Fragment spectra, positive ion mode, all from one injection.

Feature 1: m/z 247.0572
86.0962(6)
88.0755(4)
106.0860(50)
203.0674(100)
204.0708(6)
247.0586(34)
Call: Likely formula C11H12O5 ([M+Na]+, ion C11H12NaO5+). This ion alone may not settle the call. Observed at 2.6 min.
Peak assignments: 247.0586 precursor; 203.0674 C10H12NaO3+

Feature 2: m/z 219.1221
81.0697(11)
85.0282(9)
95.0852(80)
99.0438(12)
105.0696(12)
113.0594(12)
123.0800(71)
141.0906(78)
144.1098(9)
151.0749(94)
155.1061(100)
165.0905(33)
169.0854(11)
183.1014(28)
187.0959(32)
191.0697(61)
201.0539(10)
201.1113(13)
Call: Likely formula C10H18O5 ([M+H]+, ion C10H19O5+). Observed at 3.2 min.
Peak assignments: 201.1113 C10H17O4+; 187.0959 C9H15O4+; 183.1014 C10H15O3+; 169.0854 C9H13O3+; 165.0905 C10H13O2+; 155.1061 C9H15O2+; 151.0749 C9H11O2+; 141.0906 C8H13O2+; 123.0800 C8H11O+; 113.0594 C6H9O2+; 105.0696 C8H9+; 99.0438 C5H7O2+; 95.0852 C7H11+; 85.0282 C4H5O2+; 81.0697 C6H9+

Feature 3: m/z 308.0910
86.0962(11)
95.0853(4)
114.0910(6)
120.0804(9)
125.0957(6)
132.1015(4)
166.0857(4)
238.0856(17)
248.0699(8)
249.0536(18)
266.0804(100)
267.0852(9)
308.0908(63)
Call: Likely formula C18H13NO4 ([M+H]+, ion C18H14NO4+). Observed at 3.9 min.
Peak assignments: 308.0908 precursor; 266.0804 C16H12NO3+; 249.0536 C16H9O3+; 248.0699 C16H10NO2+; 238.0856 C15H12NO2+

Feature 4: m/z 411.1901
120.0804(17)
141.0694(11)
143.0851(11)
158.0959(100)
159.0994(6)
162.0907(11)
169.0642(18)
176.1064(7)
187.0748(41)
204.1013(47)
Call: Likely formula C23H26N2O5 ([M+H]+, ion C23H27N2O5+). Likely class: Carboxylic acids and derivatives. Observed at 3.9 min.
Peak assignments: 204.1013 C12H14NO2+; 187.0748 C12H11O2+; 176.1064 C11H14NO+; 169.0642 C12H9O+; 162.0907 C10H12NO+; 158.0959 C11H12N+; 143.0851 C11H11+; 141.0694 C11H9+; 120.0804 C8H10N+

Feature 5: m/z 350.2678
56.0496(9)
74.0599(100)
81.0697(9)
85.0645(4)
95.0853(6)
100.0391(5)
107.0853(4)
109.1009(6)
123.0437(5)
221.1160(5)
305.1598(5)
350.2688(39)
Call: The ion is C21H36NO3+. Observed at 4.8 min.
Peak assignments: 350.2688 precursor; 221.1160 C13H17O3+; 123.0437 C7H7O2+; 109.1009 C8H13+; 107.0853 C8H11+; 100.0391 C4H6NO2+; 95.0853 C7H11+; 85.0645 C5H9O+; 81.0697 C6H9+; 74.0599 C3H8NO+; 56.0496 C3H6N+

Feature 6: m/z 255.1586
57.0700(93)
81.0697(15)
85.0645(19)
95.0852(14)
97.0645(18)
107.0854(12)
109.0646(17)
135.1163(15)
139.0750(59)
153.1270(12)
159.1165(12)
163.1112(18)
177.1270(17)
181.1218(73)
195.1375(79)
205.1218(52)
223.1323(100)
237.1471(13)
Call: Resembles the [M+H]+ spectrum of Methyl jasmonate (CCC=CCC1C(=O)CCC1CC(=O)OC, m/z 225.1485); the precursor differs by +CH2O. Likely C14H22O4, observed as [M+H]+. The scaffold is a hypothesis. Observed at 5.0 min.
Peak assignments: 237.1471 C14H21O3+; 223.1323 C13H19O3+; 205.1218 C13H17O2+; 195.1375 C12H19O2+; 181.1218 C11H17O2+; 177.1270 C12H17O+; 163.1112 C11H15O+; 153.1270 C10H17O+; 139.0750 C8H11O2+; 109.0646 C7H9O+; 107.0854 C8H11+; 97.0645 C6H9O+; 95.0852 C7H11+; 85.0645 C5H9O+; 81.0697 C6H9+; 57.0700 C4H9+

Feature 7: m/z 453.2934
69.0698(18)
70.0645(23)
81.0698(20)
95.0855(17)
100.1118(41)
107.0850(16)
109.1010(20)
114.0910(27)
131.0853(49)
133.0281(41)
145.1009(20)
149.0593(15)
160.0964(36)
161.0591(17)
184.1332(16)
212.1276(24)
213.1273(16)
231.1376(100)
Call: Likely formula C24H37NO6 ([M+NH4]+, ion C24H41N2O6+). Observed at 5.0 min.
Peak assignments: 231.1376 C15H19O2+; 213.1273 C15H17O+; 212.1276 C11H18NO3+; 184.1332 C10H18NO2+; 161.0591 C10H9O2+; 160.0964 C7H14NO3+; 149.0593 C9H9O2+; 145.1009 C11H13+; 133.0281 C8H5O2+; 131.0853 C10H11+; 114.0910 C6H12NO+; 109.1010 C8H13+; 107.0850 C8H11+; 100.1118 C6H14N+; 95.0855 C7H11+; 81.0698 C6H9+; 70.0645 C4H8N+; 69.0698 C5H9+

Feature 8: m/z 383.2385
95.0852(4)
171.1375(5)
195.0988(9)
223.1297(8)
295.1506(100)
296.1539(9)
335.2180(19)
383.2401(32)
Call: Likely formula C19H36O6 ([M+Na]+, ion C19H36NaO6+). Likely class: Fatty Acyls. Observed at 5.4 min.
Peak assignments: 383.2401 precursor; 335.2180 C18H32NaO4+; 295.1506 C14H24NaO5+; 223.1297 C11H20NaO3+; 195.0988 C9H16NaO3+; 171.1375 C10H19O2+; 95.0852 C7H11+

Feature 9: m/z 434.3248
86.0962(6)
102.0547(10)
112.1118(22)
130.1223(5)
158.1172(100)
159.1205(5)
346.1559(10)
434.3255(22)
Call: Tentative composition C26H44NO4+. Observed at 5.6 min.
Peak assignments: 434.3255 precursor; 158.1172 C8H16NO2+; 130.1223 C7H16NO+; 112.1118 C7H14N+; 102.0547 C4H8NO2+; 86.0962 C5H12N+

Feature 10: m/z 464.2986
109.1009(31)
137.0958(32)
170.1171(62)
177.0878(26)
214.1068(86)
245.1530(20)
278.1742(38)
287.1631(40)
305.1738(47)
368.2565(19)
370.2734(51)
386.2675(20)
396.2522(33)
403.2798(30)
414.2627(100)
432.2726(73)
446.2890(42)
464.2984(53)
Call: The ion is C26H42NO6+. Observed at 6.5 min.
Peak assignments: 464.2984 precursor; 446.2890 C26H40NO5+; 432.2726 C25H38NO5+; 414.2627 C25H36NO4+; 396.2522 C25H34NO3+; 386.2675 C24H36NO3+; 370.2734 C24H36NO2+; 368.2565 C24H34NO2+; 305.1738 C18H25O4+; 287.1631 C18H23O3+; 278.1742 C16H24NO3+; 245.1530 C16H21O2+; 214.1068 C10H16NO4+; 170.1171 C9H16NO2+; 137.0958 C9H13O+; 109.1009 C8H13+

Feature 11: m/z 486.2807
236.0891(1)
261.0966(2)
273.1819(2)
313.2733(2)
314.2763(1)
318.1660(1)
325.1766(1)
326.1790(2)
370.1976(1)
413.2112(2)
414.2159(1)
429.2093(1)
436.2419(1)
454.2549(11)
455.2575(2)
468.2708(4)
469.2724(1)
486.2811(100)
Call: Likely formula C26H41NO6 ([M+Na]+, ion C26H41NNaO6+). Observed at 6.5 min.
Peak assignments: 486.2811 precursor; 468.2708 C26H39NNaO5+; 454.2549 C25H37NNaO5+; 370.1976 C20H29NNaO4+; 325.1766 C19H26NaO3+; 318.1660 C16H25NNaO4+; 313.2733 C19H37O3+; 273.1819 C16H26NaO2+; 261.0966 C12H16NNaO4+•; 236.0891 C10H15NNaO4+

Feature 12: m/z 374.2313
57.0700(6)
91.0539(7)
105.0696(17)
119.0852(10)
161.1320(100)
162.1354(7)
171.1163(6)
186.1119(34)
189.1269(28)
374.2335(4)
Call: The ion is C22H32NO4+. Observed at 6.6 min.
Peak assignments: 374.2335 precursor; 189.1269 C13H17O+; 186.1119 C9H16NO3+; 171.1163 C13H15+; 161.1320 C12H17+; 119.0852 C9H11+; 105.0696 C8H9+; 91.0539 C7H7+; 57.0700 C4H9+

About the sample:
Organism: Alternaria
Instrument: Q Exactive
Time: 3 weeks
Material: fungal culture extract
Extract: ethyl acetate
Method: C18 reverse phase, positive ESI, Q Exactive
Title: Chemical and Genetic Fungal Diversity
Accession: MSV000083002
